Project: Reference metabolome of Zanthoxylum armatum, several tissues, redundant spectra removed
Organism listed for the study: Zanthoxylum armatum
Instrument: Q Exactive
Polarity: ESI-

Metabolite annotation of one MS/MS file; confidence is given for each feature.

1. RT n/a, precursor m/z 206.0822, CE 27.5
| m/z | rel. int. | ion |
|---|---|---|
| 58.0298 | 39 | C2H4NO- (loss of C9H8O2) |
| 70.0298 | 11 | C3H4NO- (loss of C8H8O2) |
| 72.0091 | 6 | C2H2NO2- (loss of C9H10O) |
| 91.0553 | 15 | C7H7- from *Cc1ccccc1 |
| 147.0452 | 36 | C9H7O2- from *C(Cc1ccccc1)C(=O)O |
| 164.0716 | 100 | C9H10NO2- (loss of C2H2O) |
| 206.0822 | 45 | precursor |
Annotation: [M-H]- of N-acetylphenylalanine (C11H13NO3); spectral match. CC(=O)NC(Cc1ccccc1)C(=O)O

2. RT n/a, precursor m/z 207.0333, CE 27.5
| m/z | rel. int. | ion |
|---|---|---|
| 119.0173 | 10 | C4H7O2S- (loss of C3H4O3) |
| 120.9966 | 100 | C3H5O3S- (loss of C4H6O2) |
| 207.0332 | 6 | precursor |
Annotation: Likely formula C7H12O5S ([M-H]-, ion C7H11O5S-).
Structure candidates for C7H12O5S [M-H]-, most likely first: CC(CC(=O)O)SCC(O)C(=O)O (in silico), p=0.04 | O=C(O)CCCSCC(O)C(=O)O (in silico), p=0.04 | CC(CSCC(O)C(=O)O)C(=O)O (in silico), p=0.03 | not listed, p=0.89

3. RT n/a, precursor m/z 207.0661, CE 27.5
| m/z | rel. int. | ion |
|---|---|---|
| 59.0138 | 91 | C2H3O2- (loss of C9H8O2) |
| 72.9930 | 9 | C2HO3- (loss of C9H10O) |
| 103.0554 | 5 | C8H7- (loss of C3H4O4) |
| 119.0501 | 10 | C8H7O- (loss of C3H4O3) |
| 147.0452 | 100 | C9H7O2- (loss of C2H4O2) |
| 165.0556 | 91 | C9H9O3- (loss of C2H2O) |
Annotation: Ion formula C11H11O4-; adduct and structure open.

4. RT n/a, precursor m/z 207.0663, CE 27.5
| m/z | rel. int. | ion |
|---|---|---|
| 121.0295 | 5 | C7H5O2- (loss of C4H6O2) |
| 123.0452 | 5 | C7H7O2- (loss of C4H4O2) |
| 149.0244 | 18 | C8H5O3- (loss of C3H6O) |
| 177.0193 | 96 | C9H5O4- (loss of C2H6) |
| 192.0428 | 100 | C10H8O4-• |
| 207.0663 | 29 | precursor |
Annotation: Level 2: Sinapaldehyde | C11H12O4 | [M-H]- | c1(C=CC=O)cc(OC)c(O)c(OC)c1

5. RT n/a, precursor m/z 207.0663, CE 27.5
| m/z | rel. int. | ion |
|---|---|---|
| 59.0138 | 6 |  |
| 121.0294 | 5 | C7H5O2- (loss of C4H6O2) |
| 123.0453 | 6 | C7H7O2- (loss of C4H4O2) |
| 149.0244 | 18 | C8H5O3- (loss of C3H6O) |
| 177.0193 | 99 | C9H5O4- (loss of C2H6) |
| 192.0428 | 100 | C10H8O4-• |
| 193.0459 | 5 |  |
| 207.0663 | 30 | precursor |
Annotation: [M-H]- of Sinapaldehyde (C11H12O4); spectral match. COc1cc(C=CC=O)cc(OC)c1O. Compound class: Benzenoids / Phenols.

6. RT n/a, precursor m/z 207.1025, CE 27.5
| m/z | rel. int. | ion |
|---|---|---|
| 57.0345 | 100 | C3H5O- (loss of C9H10O2) |
| 59.0138 | 10 | C2H3O2- (loss of C10H12O) |
| 207.1025 | 39 | precursor |
Annotation: Likely formula C12H16O3 ([M-H]-, ion C12H15O3-).
Structure candidates for C12H16O3 [M-H]-, most likely first: ethylzingerone, CCOc1cc(CCC(C)=O)ccc1O, p=0.07 | not listed, p=0.93

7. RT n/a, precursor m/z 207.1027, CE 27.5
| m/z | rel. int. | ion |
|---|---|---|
| 55.0188 | 7 | C3H3O- (loss of C9H12O2) |
| 59.0138 | 23 | C2H3O2- (loss of C10H12O) |
| 61.9883 | 8 |  |
| 97.0660 | 15 | C6H9O- (loss of C6H6O2) |
| 129.0193 | 6 |  |
| 163.1129 | 100 | C11H15O- (loss of CO2) |
| 164.1163 | 5 |  |
| 177.0192 | 13 |  |
| 192.0429 | 18 |  |
| 207.1025 | 35 | precursor |
Annotation: Likely formula C12H16O3 ([M-H]-, ion C12H15O3-).
Structure candidates for C12H16O3 [M-H]-, most likely first: Cc1coc2c1CC(CC(=O)O)C(C)C2, p=0.05 | Coronafacic acid, CCC1C=C(C(=O)O)C2CCC(=O)C2C1, p=0.05 | CC12CCC(C=C1C(=O)O)C(C)(C)C2=O, p=0.03 | CC1(C)CCc2occc2C1CC(=O)O, p=0.03 | not listed, p=0.84

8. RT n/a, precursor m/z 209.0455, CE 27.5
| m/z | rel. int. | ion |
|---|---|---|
| 59.0138 | 2 | C2H3O2- (loss of C8H6O3) |
| 81.0346 | 21 | C5H5O- (loss of C5H4O4) |
| 83.0139 | 14 | C4H3O2- (loss of C6H6O3) |
| 93.0345 | 3 | C6H5O- (loss of C4H4O4) |
| 95.0503 | 46 | C6H7O- (loss of C4H2O4) |
| 97.0295 | 7 | C5H5O2- (loss of C5H4O3) |
| 99.0452 | 10 |  |
| 121.0296 | 4 | C7H5O2- (loss of C3H4O3) |
| 122.0375 | 9 | C7H6O2-• |
| 123.0453 | 19 | C7H7O2- (loss of C3H2O3) |
| 125.0245 | 31 | C6H5O3- (loss of C4H4O2) |
| 137.0608 | 46 | C8H9O2- (loss of C2O3) |
| 139.0402 | 7 | C7H7O3- (loss of C3H2O2) |
| 141.0560 | 3 |  |
| 165.0557 | 9 | C9H9O3- (loss of CO2) |
| 167.0350 | 54 | C8H7O4- (loss of C2H2O) |
| 181.0508 | 6 | C9H9O4- (loss of CO) |
| 209.0455 | 100 | precursor |
Annotation: Ion formula C10H9O5-; adduct and structure open.

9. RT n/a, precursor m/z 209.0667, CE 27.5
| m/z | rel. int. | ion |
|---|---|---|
| 57.0345 | 28 | C3H5O- (loss of C4H8O6) |
| 59.0138 | 22 | C2H3O2- (loss of C5H10O5) |
| 71.0139 | 15 | C3H3O2- (loss of C4H10O5) |
| 83.0141 | 6 | C4H3O2- (loss of C3H10O5) |
| 84.0218 | 7 |  |
| 85.0295 | 89 | C4H5O2- (loss of C3H8O5) |
| 87.0088 | 24 | C3H3O3- (loss of C4H10O4) |
| 89.0245 | 7 | C3H5O3- (loss of C4H8O4) |
| 99.0089 | 5 | C4H3O3- (loss of C3H10O4) |
| 111.0087 | 7 | C5H3O3- (loss of C2H10O4) |
| 122.9925 | 9 |  |
| 129.0194 | 40 | C5H5O4- (loss of C2H8O3) |
| 131.0829 | 9 |  |
| 141.0193 | 5 | C6H5O4- (loss of CH8O3) |
| 159.0298 | 10 | C6H7O5- (loss of CH6O2) |
| 173.1042 | 8 |  |
| 191.0200 | 6 |  |
| 209.0666 | 100 | precursor |
Annotation: Likely formula C7H14O7 ([M-H]-, ion C7H13O7-).
Structure candidates for C7H14O7 [M-H]-, most likely first: 2,4,5,6-tetrahydroxy-3-methoxyhexanoic acid, COC(C(O)C(=O)O)C(O)C(O)CO (in silico), p=0.12 | COC(CO)C(O)C(O)C(O)C(=O)O (in silico), p=0.03 | not listed, p=0.85

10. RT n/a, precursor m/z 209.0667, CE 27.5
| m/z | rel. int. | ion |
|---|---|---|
| 57.0345 | 22 | C3H5O- (loss of C4H8O6) |
| 59.0138 | 21 | C2H3O2- (loss of C5H10O5) |
| 71.0138 | 9 | C3H3O2- (loss of C4H10O5) |
| 83.0139 | 3 | C4H3O2- (loss of C3H10O5) |
| 84.0216 | 6 |  |
| 85.0295 | 69 | C4H5O2- (loss of C3H8O5) |
| 87.0088 | 20 | C3H3O3- (loss of C4H10O4) |
| 89.0244 | 5 | C3H5O3- (loss of C4H8O4) |
| 101.0243 | 4 | C4H5O3- (loss of C3H8O4) |
| 111.0086 | 7 | C5H3O3- (loss of C2H10O4) |
| 129.0194 | 36 | C5H5O4- (loss of C2H8O3) |
| 131.0827 | 56 |  |
| 133.0143 | 5 | C4H5O5- (loss of C3H8O2) |
| 141.0192 | 5 | C6H5O4- (loss of CH8O3) |
| 156.0775 | 4 |  |
| 159.0299 | 10 | C6H7O5- (loss of CH6O2) |
| 173.1043 | 45 |  |
| 209.0666 | 100 | precursor |
Annotation: Likely formula C7H14O7 ([M-H]-, ion C7H13O7-).
Structure candidates for C7H14O7 [M-H]-, most likely first: 2,4,5,6-tetrahydroxy-3-methoxyhexanoic acid, COC(C(O)C(=O)O)C(O)C(O)CO (in silico), p=0.12 | COC(CO)C(O)C(O)C(O)C(=O)O (in silico), p=0.03 | not listed, p=0.85

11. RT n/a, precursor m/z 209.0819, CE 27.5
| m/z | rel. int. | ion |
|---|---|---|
| 61.9883 | 15 |  |
| 93.0346 | 8 | C6H5O- (loss of C5H8O3) |
| 105.0347 | 7 | C7H5O- (loss of C4H8O3) |
| 121.0296 | 100 | C7H5O2- (loss of C4H8O2) |
| 151.0401 | 22 | C8H7O3- (loss of C3H6O) |
| 161.0244 | 54 | C9H5O3- (loss of C2H8O) |
| 176.0478 | 25 | C10H8O3-• |
| 179.0350 | 83 | C9H7O4- (loss of C2H6) |
| 191.0714 | 9 | C11H11O3- (loss of H2O) |
| 194.0585 | 72 | C10H10O4-• |
| 209.0818 | 30 | precursor |
Annotation: Ion formula C11H13O4-; adduct and structure open. Class: Phenols.

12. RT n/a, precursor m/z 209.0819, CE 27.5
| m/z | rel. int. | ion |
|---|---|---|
| 57.0345 | 11 | C3H5O- (loss of C8H8O3) |
| 121.0296 | 17 | C7H5O2- (loss of C4H8O2) |
| 121.0660 | 31 | C8H9O- (loss of C3H4O3) |
| 123.0455 | 5 | C7H7O2- (loss of C4H6O2) |
| 151.0401 | 24 | C8H7O3- (loss of C3H6O) |
| 165.0558 | 14 | C9H9O3- (loss of C2H4O) |
| 179.0350 | 97 | C9H7O4- (loss of C2H6) |
| 194.0584 | 100 | C10H10O4-• |
| 195.0615 | 4 |  |
| 209.0819 | 35 | precursor |
Annotation: Ion formula C11H13O4-; adduct and structure open.

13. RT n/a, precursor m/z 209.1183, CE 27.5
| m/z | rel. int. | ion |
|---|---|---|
| 57.0344 | 3 | C3H5O- (loss of C9H12O2) |
| 59.0138 | 11 | C2H3O2- (loss of C10H14O) |
| 61.9883 | 7 |  |
| 69.0346 | 20 | C4H5O- (loss of C8H12O2) |
| 69.8929 | 4 |  |
| 71.0501 | 4 | C4H7O- (loss of C8H10O2) |
| 93.0346 | 4 | C6H5O- (loss of C6H12O2) |
| 95.0501 | 3 | C6H7O- (loss of C6H10O2) |
| 96.9601 | 3 |  |
| 111.0816 | 5 | C7H11O- (loss of C5H6O2) |
| 121.0296 | 46 | C7H5O2- (loss of C5H12O) |
| 124.0403 | 2 |  |
| 153.0923 | 5 | C9H13O2- (loss of C3H4O) |
| 163.1125 | 3 | C11H15O- (loss of CH2O2) |
| 165.1284 | 20 | C11H17O- (loss of CO2) |
| 181.1232 | 22 | C11H17O2- (loss of CO) |
| 191.1076 | 24 | C12H15O2- (loss of H2O) |
| 209.1182 | 100 | precursor |
Annotation: Ion formula C12H17O3-; adduct and structure open.

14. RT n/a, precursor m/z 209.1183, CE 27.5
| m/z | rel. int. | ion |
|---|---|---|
| 61.9883 | 5 |  |
| 121.0296 | 10 | C7H5O2- (loss of C5H12O) |
| 165.1284 | 100 | C11H17O- (loss of CO2) |
| 209.1182 | 23 | precursor |
Annotation: Ion formula C12H17O3-; adduct and structure open.

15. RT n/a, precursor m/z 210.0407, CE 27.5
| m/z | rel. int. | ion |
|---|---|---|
| 61.9883 | 5 |  |
| 104.0506 | 36 | C7H6N- (loss of C2H2O5) |
| 120.0455 | 5 | C7H6NO- (loss of C2H2O4) |
| 124.0403 | 5 | C6H6NO2- (loss of C3H2O3) |
| 148.0404 | 56 | C8H6NO2- (loss of CH2O3) |
| 166.0508 | 100 | C8H8NO3- (loss of CO2) |
| 193.1233 | 4 |  |
| 210.0405 | 15 | precursor |
Annotation: Likely formula C9H9NO5 ([M-H]-, ion C9H8NO5-).
Structure candidates for C9H9NO5 [M-H]-, most likely first: Betalamic acid, O=CC=C1C=C(C(=O)O)NC(C(=O)O)C1, p=0.07 | O=C(O)C(=O)C=CC1=CNC(C(=O)O)C1, p=0.06 | O=CC(C(=O)O)=C1C=CNC(C(=O)O)C1, p=0.05 | not listed, p=0.82

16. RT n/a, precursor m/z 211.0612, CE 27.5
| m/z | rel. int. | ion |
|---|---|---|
| 153.0194 | 25 | C7H5O4- (loss of C3H6O) |
| 181.0143 | 100 | C8H5O5- (loss of C2H6) |
| 196.0376 | 29 | C9H8O5-• |
| 211.0611 | 22 | precursor |
Annotation: Ion formula C10H11O5-; adduct and structure open. Class: Organooxygen compounds.

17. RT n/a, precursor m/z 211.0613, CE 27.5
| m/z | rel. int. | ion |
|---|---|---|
| 109.0296 | 4 | C6H5O2- (loss of C4H6O3) |
| 153.0195 | 39 | C7H5O4- (loss of C3H6O) |
| 181.0143 | 100 | C8H5O5- (loss of C2H6) |
| 196.0377 | 67 | C9H8O5-• |
| 211.0612 | 32 | precursor |
Annotation: Ion formula C10H11O5-; adduct and structure open. Class: Organooxygen compounds.

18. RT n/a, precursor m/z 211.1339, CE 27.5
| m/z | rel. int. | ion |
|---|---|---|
| 123.0816 | 23 | C8H11O- (loss of C4H8O2) |
| 137.0972 | 70 | C9H13O- (loss of C3H6O2) |
| 138.0688 | 13 | C8H10O2-• |
| 153.0921 | 27 | C9H13O2- (loss of C3H6O) |
| 163.1129 | 9 | C11H15O- (loss of CH4O2) |
| 175.1134 | 4 | C12H15O- (loss of 2 H2O) |
| 193.1233 | 100 | C12H17O2- (loss of H2O) |
| 211.1338 | 33 | precursor |
Annotation: Ion formula C12H19O3-; adduct and structure open.

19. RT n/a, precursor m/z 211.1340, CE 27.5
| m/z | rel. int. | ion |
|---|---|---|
| 59.0137 | 1 | C2H3O2- (loss of C10H16O) |
| 61.9883 | 3 |  |
| 69.0347 | 1 | C4H5O- (loss of C8H14O2) |
| 95.0141 | 1 | C5H3O2- (loss of C7H16O) |
| 121.0297 | 1 |  |
| 165.1279 | 1 |  |
| 167.1080 | 2 | C10H15O2- (loss of C2H4O) |
| 167.1439 | 1 | C11H19O- (loss of CO2) |
| 183.1389 | 13 | C11H19O2- (loss of CO) |
| 193.1234 | 4 | C12H17O2- (loss of H2O) |
| 211.1338 | 100 | precursor |
Annotation: Ion formula C12H19O3-; adduct and structure open. Class: Fatty Acyls.

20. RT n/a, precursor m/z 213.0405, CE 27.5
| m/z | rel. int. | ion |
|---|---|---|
| 81.0346 | 10 | C5H5O- (loss of C4H4O5) |
| 83.0139 | 14 | C4H3O2- (loss of C5H6O4) |
| 95.0503 | 8 | C6H7O- (loss of C3H2O5) |
| 97.0296 | 17 | C5H5O2- (loss of C4H4O4) |
| 99.0087 | 14 | C4H3O3- (loss of C5H6O3) |
| 109.0296 | 43 | C6H5O2- (loss of C3H4O4) |
| 121.0297 | 14 | C7H5O2- (loss of C2H4O4) |
| 123.0453 | 9 | C7H7O2- (loss of C2H2O4) |
| 125.0245 | 64 | C6H5O3- (loss of C3H4O3) |
| 137.0245 | 28 | C7H5O3- (loss of C2H4O3) |
| 151.0037 | 10 |  |
| 151.0401 | 12 | C8H7O3- (loss of CH2O3) |
| 153.0194 | 96 | C7H5O4- (loss of C2H4O2) |
| 165.0193 | 73 | C8H5O4- (loss of CH4O2) |
| 167.0351 | 22 | C8H7O4- (loss of CH2O2) |
| 183.0299 | 100 | C8H7O5- (loss of CH2O) |
| 195.0299 | 52 | C9H7O5- (loss of H2O) |
| 213.0404 | 82 | precursor |
Annotation: Ion formula C9H9O6-; adduct and structure open.

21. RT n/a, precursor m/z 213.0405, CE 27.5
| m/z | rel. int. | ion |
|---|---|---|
| 57.0345 | 12 | C3H5O- (loss of C6H4O5) |
| 73.0295 | 8 | C3H5O2- (loss of C6H4O4) |
| 81.0346 | 9 | C5H5O- (loss of C4H4O5) |
| 83.0139 | 13 | C4H3O2- (loss of C5H6O4) |
| 85.0296 | 7 | C4H5O2- (loss of C5H4O4) |
| 97.0294 | 13 | C5H5O2- (loss of C4H4O4) |
| 109.0295 | 30 | C6H5O2- (loss of C3H4O4) |
| 121.0295 | 10 | C7H5O2- (loss of C2H4O4) |
| 123.0454 | 13 | C7H7O2- (loss of C2H2O4) |
| 125.0245 | 100 | C6H5O3- (loss of C3H4O3) |
| 137.0245 | 32 | C7H5O3- (loss of C2H4O3) |
| 151.0401 | 10 | C8H7O3- (loss of CH2O3) |
| 153.0193 | 43 | C7H5O4- (loss of C2H4O2) |
| 165.0193 | 57 | C8H5O4- (loss of CH4O2) |
| 167.0350 | 24 | C8H7O4- (loss of CH2O2) |
| 183.0299 | 73 | C8H7O5- (loss of CH2O) |
| 195.0298 | 58 | C9H7O5- (loss of H2O) |
| 213.0405 | 79 | precursor |
Annotation: Ion formula C9H9O6-; adduct and structure open.

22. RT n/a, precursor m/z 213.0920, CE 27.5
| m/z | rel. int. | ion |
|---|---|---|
| 61.9883 | 4 |  |
| 157.0658 | 9 | C11H9O- (loss of C3H4O) |
| 167.0868 | 2 | C13H11- (loss of CH2O2) |
| 169.0659 | 8 | C12H9O- (loss of C2H4O) |
| 183.0815 | 2 | C13H11O- (loss of CH2O) |
| 193.0657 | 2 |  |
| 194.0738 | 6 | C14H10O-• |
| 195.0815 | 8 | C14H11O- (loss of H2O) |
| 197.0608 | 43 | C13H9O2- (loss of CH4) |
| 198.0670 | 4 |  |
| 211.0765 | 2 |  |
| 213.0921 | 100 | precursor |
Annotation: Ion formula C14H13O2-; adduct and structure open.

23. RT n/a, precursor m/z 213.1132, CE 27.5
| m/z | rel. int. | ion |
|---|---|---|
| 151.1128 | 13 | C10H15O- (loss of CH2O3) |
| 168.9892 | 4 |  |
| 169.1233 | 100 | C10H17O2- (loss of CO2) |
| 183.1389 | 4 |  |
| 195.1392 | 4 |  |
| 213.1133 | 23 | precursor |
Annotation: Ion formula C11H17O4-; adduct and structure open.

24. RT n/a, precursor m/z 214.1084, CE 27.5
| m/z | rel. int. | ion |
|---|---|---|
| 72.0455 | 19 | C3H6NO- (loss of C7H10O3) |
| 140.1082 | 7 | C8H14NO- (loss of C2H2O3) |
| 142.1237 | 100 | C8H16NO- (loss of C2O3) |
| 168.1030 | 43 | C9H14NO2- (loss of CH2O2) |
| 170.1186 | 46 | C9H16NO2- (loss of CO2) |
| 214.1084 | 49 | precursor |
Annotation: Ion formula C10H16NO4-; adduct and structure open.

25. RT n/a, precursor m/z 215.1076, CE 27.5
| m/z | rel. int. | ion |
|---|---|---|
| 115.0554 | 9 | C9H7- (loss of C5H8O2) |
| 122.8943 | 5 |  |
| 181.0658 | 70 | C13H9O- (loss of CH6O) |
| 182.0718 | 5 |  |
| 195.0815 | 7 |  |
| 196.0891 | 6 |  |
| 197.0971 | 100 | C14H13O- (loss of H2O) |
| 198.1006 | 5 |  |
| 215.1076 | 87 | precursor |
Annotation: Likely formula C14H16O2 ([M-H]-, ion C14H15O2-).
Structure candidates for C14H16O2 [M-H]-, most likely first: 3-[(1E,3E,5E)-hepta-1,3,5-trienyl]-2-(hydroxymethyl)phenol, CC=CC=CC=Cc1cccc(O)c1CO, p=0.19 | 3,5-dimethyl-2-phenylcyclohexa-2,4-diene-1,1-diol, CC1=CC(C)=C(c2ccccc2)C(O)(O)C1, p=0.11 | not listed, p=0.70

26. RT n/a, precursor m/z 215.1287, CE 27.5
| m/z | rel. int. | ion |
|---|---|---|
| 61.9883 | 13 |  |
| 71.0502 | 8 | C4H7O- (loss of C7H12O3) |
| 85.0295 | 5 | C4H5O2- (loss of C7H14O2) |
| 97.0659 | 15 | C6H9O- (loss of C5H10O3) |
| 111.0816 | 9 | C7H11O- (loss of C4H8O3) |
| 122.8943 | 36 |  |
| 123.0817 | 10 | C8H11O- (loss of C3H8O3) |
| 137.0972 | 5 | C9H13O- (loss of C2H6O3) |
| 139.1129 | 100 | C9H15O- (loss of C2H4O3) |
| 140.1163 | 4 |  |
| 144.0093 | 10 |  |
| 186.8977 | 22 |  |
| 215.1286 | 41 | precursor |
Annotation: Ion formula C11H19O4-; adduct and structure open.

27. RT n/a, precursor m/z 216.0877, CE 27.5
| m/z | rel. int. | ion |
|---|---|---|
| 57.0345 | 17 | C3H5O- (loss of C6H9NO4) |
| 59.0137 | 3 | C2H3O2- (loss of C7H11NO3) |
| 72.0454 | 8 | C3H6NO- (loss of C6H8O4) |
| 82.0298 | 7 | C4H4NO- (loss of C5H10O4) |
| 83.0142 | 5 | C4H3O2- (loss of C5H11NO3) |
| 86.0612 | 30 | C4H8NO- (loss of C5H6O4) |
| 98.0248 | 26 | C4H4NO2- (loss of C5H10O3) |
| 100.0404 | 3 | C4H6NO2- (loss of C5H8O3) |
| 112.0405 | 22 | C5H6NO2- (loss of C4H8O3) |
| 114.0561 | 7 | C5H8NO2- (loss of C4H6O3) |
| 126.0923 | 7 | C7H12NO- (loss of C2H2O4) |
| 128.0718 | 19 | C6H10NO2- (loss of C3H4O3) |
| 144.1032 | 10 | C7H14NO2- (loss of C2O3) |
| 154.0871 | 5 | C8H12NO2- (loss of CH2O3) |
| 156.0667 | 6 | C7H10NO3- (loss of C2H4O2) |
| 170.0824 | 35 | C8H12NO3- (loss of CH2O2) |
| 172.0980 | 65 | C8H14NO3- (loss of CO2) |
| 216.0877 | 100 | precursor |
Annotation: Ion formula C9H14NO5-; adduct and structure open.

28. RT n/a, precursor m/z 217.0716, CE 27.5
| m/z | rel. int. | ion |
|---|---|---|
| 59.0138 | 7 | C2H3O2- (loss of C7H10O4) |
| 75.0087 | 100 | C2H3O3- (loss of C7H10O3) |
| 85.0295 | 5 | C4H5O2- (loss of C5H8O4) |
| 88.0404 | 7 |  |
| 115.0402 | 8 | C5H7O3- (loss of C4H6O3) |
| 125.0244 | 4 | C6H5O3- (loss of C3H8O3) |
| 159.0325 | 9 |  |
| 173.0468 | 42 | C7H9O5- (loss of C2H4O) |
| 217.0717 | 86 | precursor |
Annotation: Likely formula C9H14O6 ([M-H]-, ion C9H13O6-).
Structure candidates for C9H14O6 [M-H]-, most likely first: COC1COC2C(OCC(=O)O)COC12, p=0.21 | CC1OC2COC(C)OC2C(C(=O)O)O1, p=0.04 | not listed, p=0.75

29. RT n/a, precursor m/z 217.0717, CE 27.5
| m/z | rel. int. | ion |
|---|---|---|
| 75.0087 | 100 | C2H3O3- (loss of C7H10O3) |
| 85.0295 | 5 | C4H5O2- (loss of C5H8O4) |
| 115.0400 | 8 | C5H7O3- (loss of C4H6O3) |
| 173.0459 | 28 | C7H9O5- (loss of C2H4O) |
| 217.0717 | 91 | precursor |
Annotation: Likely formula C9H14O6 ([M-H]-, ion C9H13O6-).
Structure candidates for C9H14O6 [M-H]-, most likely first: COC1COC2C(OCC(=O)O)COC12, p=0.21 | CC1OC2COC(C)OC2C(C(=O)O)O1, p=0.04 | not listed, p=0.75
